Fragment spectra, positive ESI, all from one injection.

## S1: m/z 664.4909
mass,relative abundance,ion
109.1050,14,
111.1155,13,C8H15+
170.8881,12,
189.0073,13,
216.0569,15,
225.2239,15,
239.2390,13,
287.1548,13,
438.1277,14,
509.4525,16,C32H61O4+
523.4706,100,C33H63O4+
524.4822,26,
599.9656,13,
622.0295,23,
What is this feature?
Lipid: PE 30:0 (C35H70NO8P, [M+H]+). It comes off at 730 s.

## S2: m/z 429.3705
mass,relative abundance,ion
109.1015,8,C8H13+
119.0834,7,
131.0858,13,C10H11+
137.0970,9,C9H13O+
149.0947,11,C10H13O+
161.1337,8,
165.0909,100,C10H13O2+
165.1222,13,
175.1070,13,
177.0881,17,
178.0921,11,
191.1044,14,
191.1406,9,
201.1343,13,
Which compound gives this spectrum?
The ion is C29H49O2+. It comes off at 549 s.

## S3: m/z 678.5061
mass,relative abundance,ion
95.0863,10,C7H11+
129.0742,11,
207.0620,12,
208.2025,12,
323.1866,10,
400.3217,11,
445.2624,11,
523.4695,100,C33H63O4+
524.4729,25,
525.4711,10,
537.4821,31,
538.4982,10,
617.3995,13,
618.4212,12,
What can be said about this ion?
phosphatidylethanolamine; PE 31:0; C36H72NO8P; [M+H]+. It comes off at 490 s.

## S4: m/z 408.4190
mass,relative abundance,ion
109.1025,2,
116.0932,2,
116.1180,2,
121.0986,2,
142.1203,3,
158.1530,2,
269.2256,2,
284.2975,10,
285.3020,2,
326.3403,100,C21H44NO+ loss of C6H10
327.3396,24,
328.3407,3,
348.1681,2,
408.4178,27,precursor
Best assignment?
Ion C27H54NO+, likely [M+H]+ of C27H53NO; structure open. Likely class: Fatty Acyls. It comes off at 575 s.

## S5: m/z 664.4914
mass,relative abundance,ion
123.1189,16,
158.9626,20,
207.2175,15,
216.9167,19,
226.0215,15,
226.9506,18,
299.2003,12,C20H27O2+
346.7614,12,
382.2951,15,C22H40NO4+
385.8902,13,
509.4571,25,C32H61O4+
523.4692,100,C33H63O4+
622.0284,91,
622.0983,14,
What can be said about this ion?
Level 3: PE 30:0 | C35H70NO8P | [M+H]+. Sum composition; the individual chains are not resolved. It comes off at 732 s.

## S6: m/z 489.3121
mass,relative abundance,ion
138.0579,5,
149.1263,5,
189.0261,9,
189.0741,5,
234.0883,5,
241.1572,5,
243.1754,5,C17H23O+
265.0616,54,C13H14O4P+
266.0602,7,
321.1218,90,C17H22O4P+
322.1266,12,
377.1862,100,C21H30O4P+
378.1856,15,
433.2475,15,C25H38O4P+ loss of C4H8
Best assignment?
Ion C29H46O4P+, likely [M+H]+ of C29H45O4P; structure open. It comes off at 515 s.
Chance of each structure for C29H45O4P [M+H]+: bis(2,4-ditert-butylphenyl) methyl phosphate, COP(=O)(Oc1ccc(C(C)(C)C)cc1C(C)(C)C)Oc1ccc(C(C)(C)C)cc1C(C)(C)C 0.30 | Cc1cc(C(C)(C)C)c(OP(=O)(O)Oc2ccc(C(C)(C)C)cc2C(C)(C)C)c(C(C)(C)C)c1 (in silico) 0.08 | other 0.62

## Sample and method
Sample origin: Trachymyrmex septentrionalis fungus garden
Acquired on: maXis
Study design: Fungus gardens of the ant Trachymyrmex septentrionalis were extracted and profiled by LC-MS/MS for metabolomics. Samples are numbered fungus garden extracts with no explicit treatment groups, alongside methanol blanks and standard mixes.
This injection: material: fungus garden; method: C18 UHPLC, maXis Q-TOF ESI; extract: DCM:MeOH 2:1
Data set: 20180213 NSF FGA metadata MassIVE
Accession: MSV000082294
